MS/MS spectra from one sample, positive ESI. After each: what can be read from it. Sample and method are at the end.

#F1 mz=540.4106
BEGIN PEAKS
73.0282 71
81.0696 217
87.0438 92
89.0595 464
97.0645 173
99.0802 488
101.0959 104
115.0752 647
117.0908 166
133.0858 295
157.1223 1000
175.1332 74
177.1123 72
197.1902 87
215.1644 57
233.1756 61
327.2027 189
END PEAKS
Ion C27H58NO9+, likely [M+NH4]+ of C27H54O9; structure open. Class: Organooxygen compounds. (p = 0.93). Elutes at 586 s.
Chance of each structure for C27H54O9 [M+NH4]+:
- C=CCOCC(C)OCC(C)OCC(C)OCC(C)OCC(C)OCC(C)OCC(C)OCC(C)O (in silico), p=0.20
- none of these, p=0.80
Annotated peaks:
- 73.0282 C3H5O2+
- 81.0696 C6H9+
- 87.0438 C4H7O2+
- 89.0595 C4H9O2+
- 97.0645 C6H9O+
- 99.0802 C6H11O+
- 101.0959 C6H13O+
- 115.0752 C6H11O2+
- 117.0908 C6H13O2+
- 157.1223 C9H17O2+
- 175.1332 C9H19O3+
- 177.1123 C8H17O4+
- 197.1902 C13H25O+
- 215.1644 C12H23O3+
- 233.1756 C12H25O4+
- 327.2027 C14H31O8+

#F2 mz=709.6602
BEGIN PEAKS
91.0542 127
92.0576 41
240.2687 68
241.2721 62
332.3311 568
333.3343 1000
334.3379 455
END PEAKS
Unknown. Elutes at 584 s.

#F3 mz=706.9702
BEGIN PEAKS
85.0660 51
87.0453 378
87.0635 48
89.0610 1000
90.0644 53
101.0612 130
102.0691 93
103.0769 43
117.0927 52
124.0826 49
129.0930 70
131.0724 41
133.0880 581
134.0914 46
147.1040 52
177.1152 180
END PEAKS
No confident match or formula. Elutes at 528 s.

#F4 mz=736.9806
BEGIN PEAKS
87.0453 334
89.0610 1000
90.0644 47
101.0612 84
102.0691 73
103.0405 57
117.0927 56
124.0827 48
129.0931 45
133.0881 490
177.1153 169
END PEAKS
Unassigned. Elutes at 501 s.

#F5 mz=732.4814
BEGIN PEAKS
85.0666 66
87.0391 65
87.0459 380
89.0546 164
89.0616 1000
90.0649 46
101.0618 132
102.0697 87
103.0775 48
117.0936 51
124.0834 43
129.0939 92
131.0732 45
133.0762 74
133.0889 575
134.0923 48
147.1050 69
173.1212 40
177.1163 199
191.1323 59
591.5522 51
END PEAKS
No confident match or formula. Elutes at 535 s.

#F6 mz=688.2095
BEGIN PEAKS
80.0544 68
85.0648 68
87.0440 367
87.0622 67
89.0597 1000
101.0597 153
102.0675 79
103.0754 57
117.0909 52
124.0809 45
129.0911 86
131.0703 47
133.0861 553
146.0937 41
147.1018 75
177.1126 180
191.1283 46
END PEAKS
Formula only (level 4): C29H34O18, [M+NH4]+. Elutes at 536 s.
Annotated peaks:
- 85.0648 C5H9O+
- 87.0440 C4H7O2+
- 89.0597 C4H9O2+
- 101.0597 C5H9O2+
- 103.0754 C5H11O2+
- 117.0909 C6H13O2+
- 129.0911 C7H13O2+
- 131.0703 C6H11O3+
- 147.1018 C7H15O3+
- 177.1126 C8H17O4+
- 191.1283 C9H19O4+

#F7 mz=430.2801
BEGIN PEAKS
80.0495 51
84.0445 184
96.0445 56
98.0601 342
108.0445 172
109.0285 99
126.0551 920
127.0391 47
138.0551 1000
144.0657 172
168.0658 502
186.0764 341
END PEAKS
Ion formula C22H40NO7+; adduct and structure open. Class: Organooxygen compounds. (p = 0.99). Elutes at 525 s.
Chance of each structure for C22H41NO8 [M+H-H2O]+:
- CCCCCCCCCCCC(O)CC(=O)OC1C(O)C(CO)OC(O)C1NC(C)=O, p=0.09
- none of these, p=0.91
Annotated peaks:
- 80.0495 C5H6N+
- 84.0445 C4H6NO+
- 96.0445 C5H6NO+
- 98.0601 C5H8NO+
- 108.0445 C6H6NO+
- 109.0285 C6H5O2+
- 126.0551 C6H8NO2+
- 127.0391 C6H7O3+
- 138.0551 C7H8NO2+
- 144.0657 C6H10NO3+
- 168.0658 C8H10NO3+
- 186.0764 C8H12NO4+

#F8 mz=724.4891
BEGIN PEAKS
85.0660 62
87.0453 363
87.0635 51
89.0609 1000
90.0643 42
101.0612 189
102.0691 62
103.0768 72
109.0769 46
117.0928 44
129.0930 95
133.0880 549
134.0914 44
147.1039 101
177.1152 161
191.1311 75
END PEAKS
Unassigned. Elutes at 562 s.

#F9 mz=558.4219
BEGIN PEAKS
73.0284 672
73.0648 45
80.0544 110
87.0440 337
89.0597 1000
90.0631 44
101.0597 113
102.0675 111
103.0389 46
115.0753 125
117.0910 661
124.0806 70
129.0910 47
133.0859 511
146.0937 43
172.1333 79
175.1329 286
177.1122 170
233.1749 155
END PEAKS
Ion C27H60NO10+, likely [M+NH4]+ of C27H56O10; structure open. (p = 0.97). Elutes at 500 s.
Annotated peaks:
- 73.0284 C3H5O2+
- 73.0648 C4H9O+
- 87.0440 C4H7O2+
- 89.0597 C4H9O2+
- 101.0597 C5H9O2+
- 103.0389 C4H7O3+
- 115.0753 C6H11O2+
- 117.0910 C6H13O2+
- 129.0910 C7H13O2+
- 172.1333 C9H18NO2+
- 175.1329 C9H19O3+
- 177.1122 C8H17O4+
- 233.1749 C12H25O4+

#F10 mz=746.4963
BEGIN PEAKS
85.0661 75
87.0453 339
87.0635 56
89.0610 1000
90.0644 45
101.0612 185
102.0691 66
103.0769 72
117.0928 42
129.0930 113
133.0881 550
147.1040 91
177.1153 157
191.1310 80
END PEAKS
No confident match or formula. Elutes at 559 s.

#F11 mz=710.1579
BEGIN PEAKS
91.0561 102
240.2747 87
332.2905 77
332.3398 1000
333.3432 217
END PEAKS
Unassigned. Elutes at 585 s.

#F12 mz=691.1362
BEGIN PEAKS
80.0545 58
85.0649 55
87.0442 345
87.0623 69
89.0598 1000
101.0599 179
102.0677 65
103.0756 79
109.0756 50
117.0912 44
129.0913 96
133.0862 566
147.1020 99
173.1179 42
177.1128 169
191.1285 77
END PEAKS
Level 4: C27H30O21 | [M+H]+. Elutes at 544 s.
Annotated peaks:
- 85.0649 C5H9O+
- 87.0442 C4H7O2+
- 89.0598 C4H9O2+
- 101.0599 C5H9O2+
- 103.0756 C5H11O2+
- 117.0912 C6H13O2+
- 129.0913 C7H13O2+
- 147.1020 C7H15O3+
- 173.1179 C9H17O3+
- 177.1128 C8H17O4+
- 191.1285 C9H19O4+

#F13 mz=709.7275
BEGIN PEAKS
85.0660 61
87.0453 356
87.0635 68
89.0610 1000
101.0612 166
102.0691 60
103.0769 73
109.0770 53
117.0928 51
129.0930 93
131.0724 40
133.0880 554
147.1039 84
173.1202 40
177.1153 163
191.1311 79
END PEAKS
Unassigned. Elutes at 554 s.

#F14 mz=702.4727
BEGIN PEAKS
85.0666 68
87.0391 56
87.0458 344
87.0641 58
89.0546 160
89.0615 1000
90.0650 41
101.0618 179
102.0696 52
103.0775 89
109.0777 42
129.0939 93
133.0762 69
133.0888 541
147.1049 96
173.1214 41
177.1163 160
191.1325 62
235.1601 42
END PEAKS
No annotation. Elutes at 563 s.

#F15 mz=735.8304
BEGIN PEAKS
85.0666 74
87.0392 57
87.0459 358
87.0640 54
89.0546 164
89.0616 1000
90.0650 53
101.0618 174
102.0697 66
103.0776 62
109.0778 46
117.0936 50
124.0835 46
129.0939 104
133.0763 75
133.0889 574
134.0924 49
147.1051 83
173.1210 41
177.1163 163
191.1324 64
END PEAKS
No annotation. Elutes at 542 s.

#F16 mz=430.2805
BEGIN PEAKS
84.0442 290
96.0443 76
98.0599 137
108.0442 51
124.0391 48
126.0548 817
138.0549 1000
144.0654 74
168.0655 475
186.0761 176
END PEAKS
Ion formula C22H40NO7+; adduct and structure open. Class: Organooxygen compounds. (p = 0.99). Elutes at 558 s.
Chance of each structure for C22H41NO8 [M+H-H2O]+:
- CCCCCCCCCCCC(O)CC(=O)OC1C(O)C(CO)OC(O)C1NC(C)=O, p=0.09
- none of these, p=0.91
Annotated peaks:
- 84.0442 C4H6NO+
- 96.0443 C5H6NO+
- 98.0599 C5H8NO+
- 108.0442 C6H6NO+
- 124.0391 C6H6NO2+
- 126.0548 C6H8NO2+
- 138.0549 C7H8NO2+
- 144.0654 C6H10NO3+
- 168.0655 C8H10NO3+
- 186.0761 C8H12NO4+

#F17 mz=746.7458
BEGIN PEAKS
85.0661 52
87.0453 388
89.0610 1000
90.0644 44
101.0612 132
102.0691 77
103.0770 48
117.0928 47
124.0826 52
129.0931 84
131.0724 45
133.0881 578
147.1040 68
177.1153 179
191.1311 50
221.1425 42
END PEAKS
Unassigned. Elutes at 540 s.

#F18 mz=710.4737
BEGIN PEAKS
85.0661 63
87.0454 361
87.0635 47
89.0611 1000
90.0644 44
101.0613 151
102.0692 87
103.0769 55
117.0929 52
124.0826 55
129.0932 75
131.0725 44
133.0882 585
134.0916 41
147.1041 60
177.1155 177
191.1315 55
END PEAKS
Unknown. Elutes at 537 s.

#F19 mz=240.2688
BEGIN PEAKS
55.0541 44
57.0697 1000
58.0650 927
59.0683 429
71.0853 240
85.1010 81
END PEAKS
Ion formula C16H34N+; adduct and structure open. (p = 1.00). Elutes at 584 s.
Annotated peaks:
- 55.0541 C4H7+
- 57.0697 C4H9+
- 58.0650 C3H8N+
- 71.0853 C5H11+
- 85.1010 C6H13+

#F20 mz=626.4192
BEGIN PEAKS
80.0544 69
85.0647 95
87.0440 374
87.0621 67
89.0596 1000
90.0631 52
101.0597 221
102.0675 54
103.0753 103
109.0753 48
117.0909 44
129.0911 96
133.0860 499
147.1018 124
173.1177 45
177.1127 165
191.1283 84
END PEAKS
Formula C34H60NO7P ([M+H]+), rings plus double bonds: 6. No structure assigned. Elutes at 572 s.
Annotated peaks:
- 85.0647 C5H9O+
- 87.0440 C4H7O2+
- 101.0597 C5H9O2+
- 103.0753 C5H11O2+
- 117.0909 C6H13O2+
- 129.0911 C7H13O2+
- 147.1018 C7H15O3+
- 173.1177 C9H17O3+
- 191.1283 C9H19O4+

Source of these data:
Sample origin: Escherichia coli
MS platform: Orbitrap ID-X
Method: Orbitrap ID-X LC-MS/MS
Extract: XAD resin
Project: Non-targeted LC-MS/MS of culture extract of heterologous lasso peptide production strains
